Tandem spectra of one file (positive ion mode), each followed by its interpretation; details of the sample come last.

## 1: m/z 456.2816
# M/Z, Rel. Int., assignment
456.2811, 100, C21H38N5O6+ (precursor)
343.1973, 11, C15H27N4O5+
310.2123, 11, C16H28N3O3+
246.1447, 6, C10H20N3O4+
211.1440, 12, C11H19N2O2+
197.1275, 10, C10H17N2O2+
183.1487, 17, C10H19N2O+
170.1358, 7, 
169.1336, 52, C9H17N2O+
147.0757, 6, C5H11N2O3+
98.0603, 5, C5H8NO+
86.0967, 10, C5H12N+
72.0810, 9, C4H10N+
70.0656, 46, C4H8N+
What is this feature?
Likely formula C21H37N5O6 ([M+H]+, ion C21H38N5O6+). Likely class: Polypeptides. Confidence 1.00. Retention 4.8 min.

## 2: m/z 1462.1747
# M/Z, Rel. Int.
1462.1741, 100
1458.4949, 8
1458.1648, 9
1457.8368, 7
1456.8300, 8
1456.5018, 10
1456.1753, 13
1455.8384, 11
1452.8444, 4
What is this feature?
No confident match or formula. Retention 6.8 min.

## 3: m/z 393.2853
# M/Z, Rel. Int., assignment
377.2626, 25, 
376.2592, 100, C21H34N3O3+
303.1893, 3, 
302.1868, 18, C19H26O3+•
293.1862, 9, C16H25N2O3+
292.2017, 14, C16H26N3O2+
275.1749, 4, 
218.1293, 2, 
209.1287, 8, C11H17N2O2+
Which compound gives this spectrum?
Ion formula C21H37N4O3+; adduct and structure open. Likely class: Benzene and substituted derivatives. Confidence 0.97. Retention 10.4 min.

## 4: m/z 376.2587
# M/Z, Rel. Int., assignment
376.2591, 100, C21H34N3O3+ (precursor)
303.1890, 3, 
302.1860, 17, C17H24N3O2+
293.1869, 8, C16H25N2O3+
292.2016, 22, C16H26N3O2+
275.1751, 11, C16H23N2O2+
219.1125, 2, C12H15N2O2+
218.1286, 9, C12H16N3O+
210.1313, 2, 
209.1282, 18, C11H17N2O2+
208.1443, 6, C11H18N3O+
191.1178, 2, C11H15N2O+
126.0550, 3, C6H8NO2+
125.0711, 4, C6H9N2O+
Best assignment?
Ion formula C21H34N3O3+; adduct and structure open. Likely class: Benzene and substituted derivatives. Confidence 0.94. Retention 10.4 min.

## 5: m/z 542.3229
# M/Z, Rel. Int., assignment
542.3240, 32, C28H49NO7P+ (precursor)
185.0759, 5, 
184.0731, 100, 
125.0000, 12, C2H6O4P+
104.1071, 25, C5H14NO+
86.0971, 12, C5H12N+
Annotation?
Lipid: LPC 20:5 (C28H48NO7P, [M+H]+). Retention 11.8 min.

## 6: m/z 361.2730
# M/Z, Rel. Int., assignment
361.2736, 100, C23H37O3+ (precursor)
203.1786, 15, C15H23+
133.1011, 14, C10H13+
129.0555, 11, C6H9O3+
121.1016, 10, C9H13+
119.0859, 27, C9H11+
117.0698, 11, C9H9+
107.0857, 16, C8H11+
105.0701, 29, C8H9+
95.0859, 27, C7H11+
93.0703, 33, C7H9+
91.0546, 49, C7H7+
81.0704, 26, C6H9+
79.0545, 32, C6H7+
Which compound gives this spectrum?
Ion formula C23H37O3+; adduct and structure open. Confidence 1.00. Retention 12.2 min.

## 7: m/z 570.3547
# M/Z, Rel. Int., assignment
570.3521, 17, C30H53NO7P+ (precursor)
568.3388, 10, 
185.0756, 7, 
184.0729, 100, 
132.1016, 2, 
124.9992, 10, C2H6O4P+
104.1071, 18, C5H14NO+
86.0964, 10, C5H12N+
Which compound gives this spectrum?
[M+H]+ of LPC 22:5, C30H52NO7P (rule-based lipid annotation). Retention 12.6 min.

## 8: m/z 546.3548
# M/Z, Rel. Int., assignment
546.3536, 17, C28H53NO7P+ (precursor)
544.3395, 4, 
185.0766, 6, 
184.0730, 100, 
124.9999, 7, C2H6O4P+
104.1069, 8, C5H14NO+
86.0963, 10, C5H12N+
What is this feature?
Fragments are those of a lysophosphatidylcholine. Mass fits LPC 20:3, C28H52NO7P, as [M+H]+. Retention 12.6 min.

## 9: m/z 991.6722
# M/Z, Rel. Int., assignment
991.6679, 55, C48H101N2O14P2+ (precursor)
498.3456, 4, 
497.3433, 26, 
496.3392, 100, C24H51NO7P+
479.3340, 2, 
478.3286, 10, C24H49NO6P+
313.2735, 2, 
258.1109, 3, 
185.0762, 5, 
184.0728, 96, 
105.1099, 4, 
104.1069, 71, C5H14NO+
86.0964, 3, 
Identity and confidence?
Ion formula C48H101N2O14P2+; adduct and structure open. Confidence 0.98. Retention 12.8 min.

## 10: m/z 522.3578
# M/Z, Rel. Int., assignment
522.3578, 36, C26H53NO7P+ (precursor)
237.1532, 3, 
236.1488, 27, 
185.0766, 7, 
184.0730, 100, 
125.0002, 7, C2H6O4P+
104.1071, 12, C5H14NO+
86.0970, 11, C5H12N+
Identity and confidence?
Fragments are those of a lysophosphatidylcholine. Mass fits LPC 18:1, C26H52NO7P, as [M+H]+. Retention 12.9 min.

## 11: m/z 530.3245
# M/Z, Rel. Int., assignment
530.3224, 25, C27H49NO7P+ (precursor)
512.3120, 7, C27H47NO6P+
390.3064, 25, 
389.3033, 100, C25H41O3+
135.1160, 6, C10H15+
121.1012, 5, C9H13+
119.0853, 9, C9H11+
107.0853, 5, C8H11+
105.0693, 9, C8H9+
95.0857, 11, C7H11+
93.0701, 12, C7H9+
91.0547, 8, C7H7+
81.0699, 13, C6H9+
79.0539, 7, C6H7+
What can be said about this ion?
[M+H]+ of LPE 22:4, C27H48NO7P (rule-based lipid annotation). The chain is known only by its carbons and double bonds. Retention 13.2 min.

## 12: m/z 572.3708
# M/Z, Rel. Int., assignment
572.3707, 24, C30H55NO7P+ (precursor)
185.0759, 5, 
184.0733, 100, 
124.9992, 7, C2H6O4P+
104.1069, 10, C5H14NO+
86.0965, 11, C5H12N+
Which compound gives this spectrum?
[M+H]+ of LPC 22:4, C30H54NO7P (rule-based lipid annotation). Double-bond position and branching are not determined. Retention 13.2 min.

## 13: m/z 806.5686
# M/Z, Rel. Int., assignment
806.5667, 21, C46H81NO8P+ (precursor)
185.0762, 6, 
184.0732, 100, 
124.9998, 3, 
86.0966, 4, C5H12N+
Annotation?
Lipid PC 38:6 (C46H80NO8P, [M+H]+); chains and positions are not fixed. Confidence 0.96. Retention 14.3 min.

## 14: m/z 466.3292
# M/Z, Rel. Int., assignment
466.3283, 100, C23H49NO6P+ (precursor)
448.3185, 7, C23H47NO5P+
423.2858, 3, 
313.3285, 5, 
312.3255, 21, C20H42NO+
295.3183, 19, 
294.3151, 93, C20H40N+
198.0522, 2, 
155.0102, 10, C3H8O5P+
142.0259, 3, 
98.9843, 7, H4O4P+
97.1014, 2, 
84.0809, 10, C5H10N+
83.0857, 3, 
Best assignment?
Likely formula C23H48NO6P ([M+H]+, ion C23H49NO6P+). Confidence 0.97. Retention 14.6 min.
Chance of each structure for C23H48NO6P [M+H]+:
- CCCCCCCCC=CCCCCCCCCNCCOP(=O)(O)OCC(O)CO (in silico) 9%
- none of these 91%

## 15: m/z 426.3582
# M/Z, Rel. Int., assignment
426.3562, 69, C25H48NO4+ (precursor)
144.1016, 7, C7H14NO2+
140.0703, 6, C7H10NO2+
97.1015, 3, 
86.0325, 6, 
85.0287, 100, C4H5O2+
Best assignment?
Ion formula C25H48NO4+; adduct and structure open. Likely class: Fatty Acyls. Confidence 1.00. Retention 14.7 min.

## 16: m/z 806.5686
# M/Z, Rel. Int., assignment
806.5692, 19, C46H81NO8P+ (precursor)
185.0762, 6, 
184.0734, 100, 
124.9998, 3, 
86.0968, 4, C5H12N+
Best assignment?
Lipid PC 38:6 (C46H80NO8P, [M+H]+); chains and positions are not fixed. Confidence 0.96. Retention 14.8 min.

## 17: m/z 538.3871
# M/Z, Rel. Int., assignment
538.3832, 52, C27H57NO7P+ (precursor)
536.4038, 11, 
185.0754, 5, 
184.0728, 100, 
124.9996, 12, C2H6O4P+
116.0706, 9, C5H10NO2+
104.1068, 68, C5H14NO+
86.0963, 18, C5H12N+
Which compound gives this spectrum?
Level 3: LPC 19:0 | C27H56NO7P | [M+H]+. Retention 14.8 min.

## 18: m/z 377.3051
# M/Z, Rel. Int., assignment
377.3040, 78, C24H41O3+ (precursor)
321.2415, 7, C20H33O3+
193.1593, 3, 
180.1457, 11, 
179.1425, 100, C12H19O+
135.0800, 5, C9H11O+
124.0838, 3, 
123.0803, 41, C8H11O+
121.1024, 3, 
109.1007, 3, 
109.0647, 11, C7H9O+
107.0853, 4, 
95.0859, 5, C7H11+
81.0700, 4, 
Identity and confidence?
Tentative composition C24H41O3+. Confidence 0.84. Retention 15.4 min.

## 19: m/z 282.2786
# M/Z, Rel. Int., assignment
282.2783, 100, C18H36NO+ (precursor)
265.2518, 19, C18H33O+
247.2411, 12, C18H31+
121.1006, 9, C9H13+
114.0908, 8, C6H12NO+
109.1009, 11, C8H13+
100.0759, 12, C5H10NO+
97.1012, 21, C7H13+
97.0658, 10, 
95.0856, 14, C7H11+
93.0698, 10, C7H9+
83.0858, 25, C6H11+
81.0700, 8, C6H9+
69.0701, 10, C5H9+
Annotation?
FA 18:1 amide, C18H35NO, [M+H]+ (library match). (fatty acid amide). Retention 15.8 min.

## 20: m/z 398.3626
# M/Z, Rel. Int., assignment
398.3615, 100, C24H48NO3+ (precursor)
353.3604, 22, 
352.3566, 99, C23H46NO+
334.3486, 9, 
310.3107, 7, C20H40NO+
296.2945, 10, C19H38NO+
284.2943, 15, C18H38NO+
95.0860, 6, C7H11+
86.0968, 11, C5H12N+
81.0704, 4, C6H9+
Which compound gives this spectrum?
Likely formula C24H47NO3 ([M+H]+, ion C24H48NO3+). Likely class: Carboxylic acids and derivatives. Confidence 0.98. Retention 15.8 min.

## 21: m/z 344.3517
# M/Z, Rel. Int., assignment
344.3521, 100, C21H46NO2+ (precursor)
326.3419, 1, C21H44NO+
92.0712, 1, C3H10NO2+
85.1017, 2, C6H13+
75.0634, 1, 
74.0603, 25, C3H8NO+
71.0854, 1, 
Which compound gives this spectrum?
Likely formula C21H45NO2 ([M+H]+, ion C21H46NO2+). Confidence 0.99. Retention 17.1 min.
Chance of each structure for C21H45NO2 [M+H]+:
- 1-amino-3-octadecoxypropan-2-ol, CCCCCCCCCCCCCCCCCCOCC(O)CN 11%
- 2-amino-3-octadecoxypropan-1-ol, CCCCCCCCCCCCCCCCCCOCC(N)CO 4%
- none of these 85%

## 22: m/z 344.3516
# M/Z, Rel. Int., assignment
344.3507, 100, C21H46NO2+ (precursor)
326.3411, 1, C21H44NO+
92.0709, 1, C3H10NO2+
85.1011, 1, C6H13+
75.0635, 1, 
74.0599, 26, C3H8NO+
71.0852, 1, C5H11+
Best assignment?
Ion formula C21H46NO2+; adduct and structure open. Confidence 1.00. Retention 17.9 min.

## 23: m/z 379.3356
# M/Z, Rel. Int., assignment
379.3351, 100, C28H43+ (precursor)
211.1480, 7, C16H19+
197.1328, 9, C15H17+
159.1175, 29, C12H15+
158.1049, 9, 
157.1009, 86, C12H13+
123.1174, 7, C9H15+
109.1014, 5, C8H13+
97.1017, 6, C7H13+
95.0861, 19, C7H11+
81.0700, 15, C6H9+
Annotation?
Tentative composition C28H43+. Confidence 0.77. Retention 18.2 min.
Chance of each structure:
- Cc1c2c(cc3c1CCC1(C)C3CCC1C(C)CCC(C)C(C)C)CC(O)CC2 as [M+H-H2O]+ 7%
- Cc1c2c(cc3c1CCC1(C)C3CCC1C(C)CCC(C)C(C)C)CCC=C2 as [M+H]+ 6%
- none of these 87%

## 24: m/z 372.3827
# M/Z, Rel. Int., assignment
372.3824, 100, C23H50NO2+ (precursor)
354.3715, 1, 
92.0707, 1, C3H10NO2+
85.1009, 1, C6H13+
75.0629, 1, 
74.0601, 25, C3H8NO+
71.0850, 1, C5H11+
What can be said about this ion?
Likely formula C23H49NO2 ([M+H]+, ion C23H50NO2+). Confidence 0.99. Retention 20.3 min.

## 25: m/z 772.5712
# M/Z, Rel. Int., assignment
772.5692, 100, C46H78NO8+ (precursor)
770.5994, 2, 
444.3315, 2, 
184.0725, 15, 
178.1066, 6, C7H16NO4+
133.1048, 2, 
132.1015, 30, C6H14NO2+
105.1100, 5, 
104.1067, 88, C5H14NO+
86.0964, 4, C5H12N+
What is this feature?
Likely formula C46H77NO8 ([M+H]+, ion C46H78NO8+). Likely class: Glycerolipids. Confidence 0.92. Retention 20.5 min.

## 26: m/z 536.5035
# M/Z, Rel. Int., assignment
520.4951, 3, 
519.4958, 16, 
518.4909, 49, C34H64NO2+
500.4799, 6, C34H62NO+
280.2631, 16, C18H34NO+
263.2555, 16, 
262.2522, 100, C18H32N+
256.2628, 4, 
250.2527, 8, C17H32N+
133.1013, 3, 
96.0809, 3, 
95.0849, 4, C7H11+
94.0652, 11, C6H8N+
93.0701, 4, C7H9+
Which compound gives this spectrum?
Likely formula C34H65NO3 ([M+H]+, ion C34H66NO3+). Confidence 0.97. Retention 21.3 min.

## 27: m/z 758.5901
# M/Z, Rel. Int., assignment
758.5879, 69, C46H80NO7+ (precursor)
521.3656, 7, 
520.3612, 21, C30H50NO6+
474.3753, 11, 
276.2693, 10, C19H34N+
236.1486, 26, C10H22NO5+
185.0762, 5, 
184.0731, 100, 
144.1007, 7, 
86.0962, 5, 
Identity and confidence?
Fragments are those of a DGTS or DGTA betaine lipid. Mass fits DGTS 36:5, C46H79NO7, as [M+H]+. Retention 21.7 min.

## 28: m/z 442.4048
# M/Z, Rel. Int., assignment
442.4029, 100, C30H52NO+ (precursor)
161.1319, 4, C12H17+
149.1331, 3, C11H17+
147.1173, 5, C11H15+
135.1163, 4, C10H15+
123.1157, 3, 
121.1007, 4, C9H13+
109.1014, 5, C8H13+
107.0856, 5, C8H11+
105.0692, 5, C8H9+
97.1012, 5, C7H13+
95.0856, 8, C7H11+
93.0698, 7, C7H9+
81.0703, 18, C6H9+
Identity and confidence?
Tentative composition C30H52NO+. Confidence 0.88. Retention 22.1 min.

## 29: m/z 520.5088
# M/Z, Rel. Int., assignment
520.5066, 32, C34H66NO2+ (precursor)
282.2782, 13, C18H36NO+
277.1802, 16, 
265.2723, 23, 
264.2676, 100, C18H34N+
252.2681, 9, C17H34N+
137.0593, 14, C8H9O2+
82.0664, 5, 
What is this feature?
Ion formula C34H66NO2+; adduct and structure open. Likely class: Sphingolipids. Confidence 1.00. Retention 22.2 min.

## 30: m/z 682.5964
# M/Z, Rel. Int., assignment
682.5952, 100, C41H80NO6+ (precursor)
680.5805, 18, 
339.2529, 8, C20H35O4+
285.2781, 4, C18H37O2+
207.1742, 4, C14H23O+
144.1014, 9, 
132.1016, 10, 
109.1011, 6, C8H13+
97.1019, 4, C7H13+
95.0855, 7, C7H11+
86.0322, 4, 
85.0285, 83, C4H5O2+
83.0854, 4, C6H11+
81.0696, 4, C6H9+
Annotation?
The ion is best explained as C41H80NO6+. Retention 22.6 min.

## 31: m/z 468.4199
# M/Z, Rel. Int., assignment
468.4191, 100, C32H54NO+ (precursor)
149.1323, 3, C11H17+
135.1169, 2, C10H15+
123.1162, 3, C9H15+
121.1005, 3, C9H13+
107.0848, 3, C8H11+
97.1013, 16, C7H13+
95.0856, 3, C7H11+
93.0696, 2, C7H9+
83.0855, 14, C6H11+
81.0702, 9, C6H9+
Identity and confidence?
Formula only (level 4): C32H53NO, [M+H]+. Retention 23.1 min.

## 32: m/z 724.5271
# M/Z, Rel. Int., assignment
724.5257, 86, C41H75NO7P+ (precursor)
583.5056, 28, C39H67O3+
364.2612, 62, C18H39NO4P+
362.2754, 24, 
361.2733, 100, C23H37O3+
266.2830, 20, C18H36N+
184.0727, 15, 
133.1006, 15, C10H13+
121.1012, 14, C9H13+
119.0860, 18, C9H11+
105.0700, 14, C8H9+
95.0859, 20, C7H11+
91.0545, 18, C7H7+
81.0701, 16, C6H9+
What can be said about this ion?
Ion formula C41H75NO7P+; adduct and structure open. Likely class: Glycerophospholipids. Confidence 1.00. Retention 23.6 min.

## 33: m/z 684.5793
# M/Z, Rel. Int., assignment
684.5759, 100, C40H78NO7+ (precursor)
682.5968, 30, 
475.3823, 6, 
474.3784, 17, C26H52NO6+
447.3520, 11, 
446.3471, 47, C24H48NO6+
428.3344, 6, 
236.1488, 51, C10H22NO5+
184.0721, 12, 
162.1122, 5, C7H16NO3+
144.1014, 17, C7H14NO2+
85.0285, 34, C4H5O2+
What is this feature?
DGTS or DGTA betaine lipid; DGTS 30:0; C40H77NO7; [M+H]+. Retention 23.7 min.

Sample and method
Sample origin: Orbicella faveolata
Mass spectrometer: impact II
Preparation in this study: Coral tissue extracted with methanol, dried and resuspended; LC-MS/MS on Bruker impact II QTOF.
Setting: Looe
Health: healthy (SCTLD absent)
Time: Winter
Material: coral tissue extract
Dataset: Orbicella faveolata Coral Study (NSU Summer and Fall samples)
